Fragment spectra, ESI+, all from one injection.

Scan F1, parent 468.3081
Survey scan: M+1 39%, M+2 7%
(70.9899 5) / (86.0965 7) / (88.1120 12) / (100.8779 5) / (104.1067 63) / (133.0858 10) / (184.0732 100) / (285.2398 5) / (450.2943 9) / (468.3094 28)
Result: [M+H]+ of LPC 14:0, C22H46NO7P (rule-based lipid annotation). Retention 119 s. CE 30.
Peaks: 86.0965 = C5H12N+ | 88.1120 = C5H14N+ | 104.1067 = C5H14NO+ | 133.0858 = C6H13O3+ | 184.0732 = C5H15NO4P+ | 468.3094 = precursor

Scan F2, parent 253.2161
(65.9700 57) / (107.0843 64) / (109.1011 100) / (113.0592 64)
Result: Ion formula C16H29O2+; adduct and structure open. (p = 0.95). Retention 119 s. CE 30.
Peaks: 109.1011 = C8H13+ loss of C8H16O2 | 113.0592 = C6H9O2+ loss of C10H20

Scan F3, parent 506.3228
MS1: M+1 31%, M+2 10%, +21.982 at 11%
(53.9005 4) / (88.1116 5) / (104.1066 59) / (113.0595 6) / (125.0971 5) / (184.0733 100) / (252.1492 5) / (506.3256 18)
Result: LPC 17:2, C25H48NO7P, [M+H]+; lysophosphatidylcholine by its class-specific fragments. Retention 122 s. CE 30.
Peaks: 88.1116 = C5H14N+ | 104.1066 = C5H14NO+ | 113.0595 = C6H9O2+ | 184.0733 = C5H15NO4P+ | 506.3256 = precursor

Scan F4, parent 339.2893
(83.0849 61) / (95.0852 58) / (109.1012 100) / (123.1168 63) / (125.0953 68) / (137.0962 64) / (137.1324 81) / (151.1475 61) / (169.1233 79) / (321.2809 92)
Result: Ion formula C21H39O3+; adduct and structure open. (p = 0.92). Retention 103 s. CE 30.
Peaks: 83.0849 = C6H11+ | 95.0852 = C7H11+ | 109.1012 = C8H13+ | 123.1168 = C9H15+ | 125.0953 = C8H13O+ | 137.0962 = C9H13O+ | 137.1324 = C10H17+ | 151.1475 = C11H19+ loss of C10H20O3
Chance of each structure for C21H38O3 [M+H]+: COC(=O)CC(C)CCC1C(C)(O)CCC2C(C)(C)CCCC21C 0.30 | CC(CCOC=O)CCC1C(C)(O)CCC2C(C)(C)CCCC21C 0.04 | none of these 0.66

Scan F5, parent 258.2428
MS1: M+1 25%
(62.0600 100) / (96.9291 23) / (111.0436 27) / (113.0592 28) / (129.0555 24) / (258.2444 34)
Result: N-acylethanolamine; NAE 13:0; C15H31NO2; [M+H]+. Retention 128 s. CE 30.
Peaks: 62.0600 = C2H8NO+ loss of C13H24O | 113.0592 = C6H9O2+ loss of C9H23N | 258.2444 = precursor

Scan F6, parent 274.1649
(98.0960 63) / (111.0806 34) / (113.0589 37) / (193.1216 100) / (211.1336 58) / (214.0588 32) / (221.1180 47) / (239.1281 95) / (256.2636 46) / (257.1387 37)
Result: Ion formula C13H24NO5+; adduct and structure open. (p = 1.00). Retention 116 s. CE 30.
Peaks: 111.0806 = C7H11O+ loss of C6H13NO4 | 113.0589 = C6H9O2+ loss of C7H15NO3 | 193.1216 = C12H17O2+ loss of CH7NO3 | 239.1281 = C13H19O4+ loss of H2O + NH3 | 257.1387 = C13H21O5+ loss of NH3

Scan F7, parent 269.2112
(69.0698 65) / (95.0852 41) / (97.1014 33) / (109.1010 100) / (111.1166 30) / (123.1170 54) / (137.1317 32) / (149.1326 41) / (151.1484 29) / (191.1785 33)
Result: Ion formula C16H29O3+; adduct and structure open. (p = 0.99). Retention 119 s. CE 30.
Peaks: 69.0698 = C5H9+ | 95.0852 = C7H11+ loss of C9H18O3 | 97.1014 = C7H13+ loss of C9H16O3 | 109.1010 = C8H13+ loss of C8H16O3 | 111.1166 = C8H15+ loss of C8H14O3 | 123.1170 = C9H15+ loss of C7H14O3 | 137.1317 = C10H17+ loss of C6H12O3 | 149.1326 = C11H17+ loss of C5H12O3 | 151.1484 = C11H19+ loss of C5H10O3 | 191.1785 = C14H23+ loss of C2H6O3

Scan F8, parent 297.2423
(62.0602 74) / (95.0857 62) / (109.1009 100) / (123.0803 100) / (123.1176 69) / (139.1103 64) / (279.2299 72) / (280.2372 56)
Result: Ion formula C18H33O3+; adduct and structure open. (p = 0.91). Retention 151 s. CE 30.
Peaks: 95.0857 = C7H11+ | 109.1009 = C8H13+ loss of C10H20O3 | 123.0803 = C8H11O+ loss of C10H22O2 | 123.1176 = C9H15+ loss of C9H18O3

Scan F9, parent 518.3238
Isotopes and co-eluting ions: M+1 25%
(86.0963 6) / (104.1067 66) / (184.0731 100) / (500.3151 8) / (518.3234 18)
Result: lysophosphatidylcholine; LPC 18:3; C26H48NO7P; [M+H]+. Retention 121 s. CE 30.
Peaks: 86.0963 = C5H12N+ | 104.1067 = C5H14NO+ | 184.0731 = C5H15NO4P+ | 518.3234 = precursor

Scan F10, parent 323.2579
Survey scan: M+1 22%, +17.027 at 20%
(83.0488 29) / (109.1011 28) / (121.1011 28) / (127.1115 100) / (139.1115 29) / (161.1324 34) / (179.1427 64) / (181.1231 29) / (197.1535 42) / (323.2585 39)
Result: Ion formula C20H35O3+; adduct and structure open. (p = 1.00). Retention 111 s. CE 30.
Peaks: 83.0488 = C5H7O+ | 109.1011 = C8H13+ | 121.1011 = C9H13+ | 127.1115 = C8H15O+ loss of C12H20O2 | 139.1115 = C9H15O+ loss of C11H20O2 | 161.1324 = C12H17+ loss of C8H18O3 | 179.1427 = C12H19O+ loss of C8H16O2 | 197.1535 = C12H21O2+ loss of C8H14O | 323.2585 = precursor

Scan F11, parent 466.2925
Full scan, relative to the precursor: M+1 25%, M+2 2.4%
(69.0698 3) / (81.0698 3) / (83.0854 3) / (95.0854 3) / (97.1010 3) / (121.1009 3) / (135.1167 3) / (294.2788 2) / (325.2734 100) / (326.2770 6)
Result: LPE 17:1, C22H44NO7P, [M+H]+; lysophosphatidylethanolamine by its class-specific fragments. Retention 168 s. CE 30.
Peaks: 325.2734 = C20H37O3+ loss of C2H8NO4P

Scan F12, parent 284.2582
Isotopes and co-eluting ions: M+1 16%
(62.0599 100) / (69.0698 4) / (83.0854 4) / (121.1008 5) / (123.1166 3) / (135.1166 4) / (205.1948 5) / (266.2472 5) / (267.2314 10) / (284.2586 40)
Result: NAE 15:1, C17H33NO2, [M+H]+; N-acylethanolamine by its class-specific fragments. Retention 161 s. CE 30.
Peaks: 62.0599 = C2H8NO+ | 121.1008 = C9H13+ loss of C8H21NO2 | 135.1166 = C10H15+ loss of C7H19NO2 | 205.1948 = C15H25+ loss of C2H9NO2 | 266.2472 = C17H32NO+ loss of H2O | 267.2314 = C17H31O2+ loss of NH3 | 284.2586 = precursor

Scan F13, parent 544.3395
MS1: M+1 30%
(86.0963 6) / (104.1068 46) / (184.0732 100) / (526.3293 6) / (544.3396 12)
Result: Lipid: LPC 20:4 (C28H50NO7P, [M+H]+). Retention 134 s. CE 30.
Peaks: 86.0963 = C5H12N+ | 104.1068 = C5H14NO+ | 184.0732 = C5H15NO4P+ | 526.3293 = C28H49NO6P+ loss of H2O | 544.3396 = precursor

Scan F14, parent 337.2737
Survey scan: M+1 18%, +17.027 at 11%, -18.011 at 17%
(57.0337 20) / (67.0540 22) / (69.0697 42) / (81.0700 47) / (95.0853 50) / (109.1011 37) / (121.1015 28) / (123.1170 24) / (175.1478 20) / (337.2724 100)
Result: Ion formula C21H37O3+; adduct and structure open. (p = 1.00). Retention 148 s. CE 30.
Peaks: 57.0337 = C3H5O+ | 67.0540 = C5H7+ | 69.0697 = C5H9+ | 81.0700 = C6H9+ | 95.0853 = C7H11+ | 109.1011 = C8H13+ | 121.1015 = C9H13+ | 123.1170 = C9H15+ | 175.1478 = C13H19+ loss of C8H18O3 | 337.2724 = precursor

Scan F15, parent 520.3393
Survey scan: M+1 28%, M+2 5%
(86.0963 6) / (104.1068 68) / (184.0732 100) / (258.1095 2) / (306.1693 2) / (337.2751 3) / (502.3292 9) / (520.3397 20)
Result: Level 3: LPC 18:2 | C26H50NO7P | [M+H]+. Double-bond position and branching are not determined. Retention 147 s. CE 30.
Peaks: 86.0963 = C5H12N+ | 104.1068 = C5H14NO+ | 184.0732 = C5H15NO4P+ | 502.3292 = C26H49NO6P+ loss of H2O | 520.3397 = precursor

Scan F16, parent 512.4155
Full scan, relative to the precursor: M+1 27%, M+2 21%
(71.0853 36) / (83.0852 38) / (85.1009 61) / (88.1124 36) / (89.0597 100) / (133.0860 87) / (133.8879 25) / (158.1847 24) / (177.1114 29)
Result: Ion formula C26H58NO8+; adduct and structure open. Likely class: Organooxygen compounds. (p = 0.99). Retention 163 s. CE 30.
Peaks: 71.0853 = C5H11+ | 83.0852 = C6H11+ | 85.1009 = C6H13+ | 89.0597 = C4H9O2+ | 133.0860 = C6H13O3+ | 177.1114 = C8H17O4+

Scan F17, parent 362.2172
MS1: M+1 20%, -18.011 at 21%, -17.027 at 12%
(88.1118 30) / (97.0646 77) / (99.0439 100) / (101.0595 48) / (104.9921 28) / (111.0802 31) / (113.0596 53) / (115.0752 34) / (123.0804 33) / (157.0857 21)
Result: Ion formula C17H32NO7+; adduct and structure open. (p = 0.97). Retention 144 s. CE 30.
Peaks: 97.0646 = C6H9O+ | 99.0439 = C5H7O2+ | 101.0595 = C5H9O2+ | 111.0802 = C7H11O+ | 113.0596 = C6H9O2+ | 115.0752 = C6H11O2+ | 123.0804 = C8H11O+ | 157.0857 = C8H13O3+

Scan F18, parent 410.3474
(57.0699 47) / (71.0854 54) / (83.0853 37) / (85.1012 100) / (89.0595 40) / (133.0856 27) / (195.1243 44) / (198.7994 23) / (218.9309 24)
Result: Ion C21H48NO6+, likely [M+NH4]+ of C21H44O6; structure open. Likely class: Organooxygen compounds. (p = 0.96). Retention 147 s. CE 30.
Peaks: 57.0699 = C4H9+ | 71.0854 = C5H11+ | 83.0853 = C6H11+ | 85.1012 = C6H13+
Chance of each structure for C21H44O6 [M+NH4]+: CCCCCCCCCCOCC(C)OCCOCCOCCOCCO (in silico) 0.09 | CCCCCCCCCCOCCCOCCOCCOCCOCCO (in silico) 0.05 | none of these 0.86

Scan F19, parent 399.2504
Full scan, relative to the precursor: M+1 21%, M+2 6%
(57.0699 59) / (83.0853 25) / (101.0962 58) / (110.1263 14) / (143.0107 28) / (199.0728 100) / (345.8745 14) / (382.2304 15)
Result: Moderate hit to Tri(butoxyethyl)phosphate, CCCCOCCOP(=O)(OCCOCCCC)OCCOCCCC; C18H39O7P as [M+H]+. The formula is firmer than the structure. Belongs to Organic acids and derivatives / Organic phosphoric acids and derivatives. Retention 129 s. CE 30.
Peaks: 57.0699 = C4H9+ | 83.0853 = C6H11+ | 101.0962 = C6H13O+ | 143.0107 = C2H8O5P+ | 199.0728 = C6H16O5P+

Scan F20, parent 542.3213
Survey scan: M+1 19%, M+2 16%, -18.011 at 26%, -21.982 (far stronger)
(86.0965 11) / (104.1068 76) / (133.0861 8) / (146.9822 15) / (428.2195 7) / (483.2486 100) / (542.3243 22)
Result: Ion C26H50NNaO7P+, likely [M+Na]+ of C26H50NO7P; structure open. Likely class: Glycerophospholipids. (p = 0.99). Retention 150 s. CE 30.
Peaks: 86.0965 = C5H12N+ | 104.1068 = C5H14NO+ | 146.9822 = C2H5NaO4P+ | 483.2486 = C23H41NaO7P+ loss of C3H9N | 542.3243 = precursor

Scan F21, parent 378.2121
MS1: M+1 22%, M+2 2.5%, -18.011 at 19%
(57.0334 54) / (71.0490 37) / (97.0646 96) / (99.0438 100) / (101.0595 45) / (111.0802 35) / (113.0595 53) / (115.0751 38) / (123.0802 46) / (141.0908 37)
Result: Ion formula C17H32NO8+; adduct and structure open. (p = 0.91). Retention 112 s. CE 30.
Peaks: 57.0334 = C3H5O+ | 71.0490 = C4H7O+ | 97.0646 = C6H9O+ | 99.0438 = C5H7O2+ | 101.0595 = C5H9O2+ | 111.0802 = C7H11O+ | 113.0595 = C6H9O2+ | 115.0751 = C6H11O2+ | 123.0802 = C8H11O+ | 141.0908 = C8H13O2+

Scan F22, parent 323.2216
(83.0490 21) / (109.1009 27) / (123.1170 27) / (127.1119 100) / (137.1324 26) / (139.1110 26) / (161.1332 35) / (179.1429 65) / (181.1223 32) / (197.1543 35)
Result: Ion formula C19H31O4+; adduct and structure open. (p = 0.92). Retention 110 s. CE 30.
Peaks: 83.0490 = C5H7O+ | 109.1009 = C8H13+ | 123.1170 = C9H15+ | 127.1119 = C8H15O+ loss of C11H16O3 | 137.1324 = C10H17+ loss of C9H14O4 | 139.1110 = C9H15O+ loss of C10H16O3 | 179.1429 = C12H19O+ loss of C7H12O3 | 181.1223 = C11H17O2+ loss of C8H14O2

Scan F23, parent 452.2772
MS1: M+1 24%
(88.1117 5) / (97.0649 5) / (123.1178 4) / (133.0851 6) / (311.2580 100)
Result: [M+H]+ of LPE 16:1, C21H42NO7P (rule-based lipid annotation). Retention 129 s. CE 30.
Peaks: 88.1117 = C5H14N+ | 97.0649 = C6H9O+ | 133.0851 = C6H13O3+ | 311.2580 = C19H35O3+ loss of C2H8NO4P

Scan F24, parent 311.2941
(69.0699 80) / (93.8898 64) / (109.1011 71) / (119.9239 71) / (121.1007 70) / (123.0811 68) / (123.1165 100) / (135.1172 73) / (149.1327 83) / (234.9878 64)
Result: Ion formula C20H39O2+; adduct and structure open. (p = 0.93). Retention 134 s. CE 30.
Peaks: 69.0699 = C5H9+ | 109.1011 = C8H13+ | 121.1007 = C9H13+ loss of C11H26O2 | 123.0811 = C8H11O+ loss of C12H28O | 123.1165 = C9H15+ loss of C11H24O2 | 135.1172 = C10H15+ loss of C10H24O2 | 149.1327 = C11H17+ loss of C9H22O2
Chance of each structure for C20H38O2 [M+H]+: CCC(C)(O)CCC1C(C)CC(O)C2C(C)(C)CCCC12C 0.10 | none of these 0.90

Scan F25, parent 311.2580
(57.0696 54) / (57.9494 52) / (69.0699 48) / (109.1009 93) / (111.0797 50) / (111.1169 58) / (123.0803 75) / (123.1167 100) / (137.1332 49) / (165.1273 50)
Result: Ion formula C19H35O3+; adduct and structure open. (p = 0.97). Retention 156 s. CE 30.
Peaks: 57.0696 = C4H9+ | 69.0699 = C5H9+ | 109.1009 = C8H13+ | 111.0797 = C7H11O+ | 111.1169 = C8H15+ | 123.0803 = C8H11O+ loss of C11H24O2 | 123.1167 = C9H15+ loss of C10H20O3 | 137.1332 = C10H17+ loss of C9H18O3 | 165.1273 = C11H17O+ loss of C8H18O2
Chance of each structure for C19H34O3 [M+H]+: CCC(C)CC(C)CC(C)CC(C)C1=C(C)C(=O)C(C)(O)O1 0.20 | none of these 0.80

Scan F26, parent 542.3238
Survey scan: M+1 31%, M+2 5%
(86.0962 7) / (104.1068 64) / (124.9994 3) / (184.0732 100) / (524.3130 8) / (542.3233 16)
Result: Lipid: LPC 20:5 (C28H48NO7P, [M+H]+). Retention 111 s. CE 30.
Peaks: 86.0962 = C5H12N+ | 104.1068 = C5H14NO+ | 184.0732 = C5H15NO4P+ | 524.3130 = C28H47NO6P+ loss of H2O | 542.3233 = precursor

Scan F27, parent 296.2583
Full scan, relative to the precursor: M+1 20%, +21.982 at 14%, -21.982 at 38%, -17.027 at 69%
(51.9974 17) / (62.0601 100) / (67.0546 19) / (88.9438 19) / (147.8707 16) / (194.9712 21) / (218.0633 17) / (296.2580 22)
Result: [M+H]+ of NAE 16:2, C18H33NO2 (rule-based lipid annotation). Retention 145 s. CE 30.
Peaks: 62.0601 = C2H8NO+ | 67.0546 = C5H7+ | 296.2580 = precursor

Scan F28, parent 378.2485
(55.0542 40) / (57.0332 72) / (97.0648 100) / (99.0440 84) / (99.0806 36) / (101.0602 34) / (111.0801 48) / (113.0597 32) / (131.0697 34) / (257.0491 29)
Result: Ion formula C18H36NO7+; adduct and structure open. (p = 0.97). Retention 108 s. CE 30.
Peaks: 55.0542 = C4H7+ | 57.0332 = C3H5O+ | 97.0648 = C6H9O+ | 99.0440 = C5H7O2+ | 99.0806 = C6H11O+ | 101.0602 = C5H9O2+ | 111.0801 = C7H11O+ | 113.0597 = C6H9O2+ | 131.0697 = C6H11O3+

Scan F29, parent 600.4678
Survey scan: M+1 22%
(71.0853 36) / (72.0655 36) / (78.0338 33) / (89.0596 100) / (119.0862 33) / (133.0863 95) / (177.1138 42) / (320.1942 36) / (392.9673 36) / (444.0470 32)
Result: Ion formula C30H66NO10+; adduct and structure open. Likely class: Organooxygen compounds. (p = 1.00). Retention 159 s. CE 30.
Peaks: 71.0853 = C5H11+ | 89.0596 = C4H9O2+ | 119.0862 = C9H11+ | 133.0863 = C6H13O3+ | 177.1138 = C11H15NO+•

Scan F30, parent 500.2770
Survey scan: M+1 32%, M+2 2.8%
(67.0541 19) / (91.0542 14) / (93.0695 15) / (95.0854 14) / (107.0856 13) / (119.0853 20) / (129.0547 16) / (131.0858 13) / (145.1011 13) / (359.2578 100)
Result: LPE 20:5, C25H42NO7P, [M+H]+; lysophosphatidylethanolamine by its class-specific fragments. The chain is known only by its carbons and double bonds. Retention 111 s. CE 30.
Peaks: 67.0541 = C5H7+ | 91.0542 = C7H7+ | 93.0695 = C7H9+ | 95.0854 = C7H11+ | 107.0856 = C8H11+ | 119.0853 = C9H11+ | 129.0547 = C6H9O3+ | 131.0858 = C10H11+ | 145.1011 = C11H13+ | 359.2578 = C23H35O3+ loss of C2H8NO4P

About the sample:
Organism: Caenorhabditis elegans
Instrument: Thermo Orbitrap ID-X Tribrid
Genotype: osm-8(dr170) mutant
Time: day 1 adult
Method: positive mode lipidomics, C18
Medium: NGM plates with OP50, 51 mM NaCl
Material: whole worms (day 1 adults)
This injection: sample source: C.Elegans tissue
Data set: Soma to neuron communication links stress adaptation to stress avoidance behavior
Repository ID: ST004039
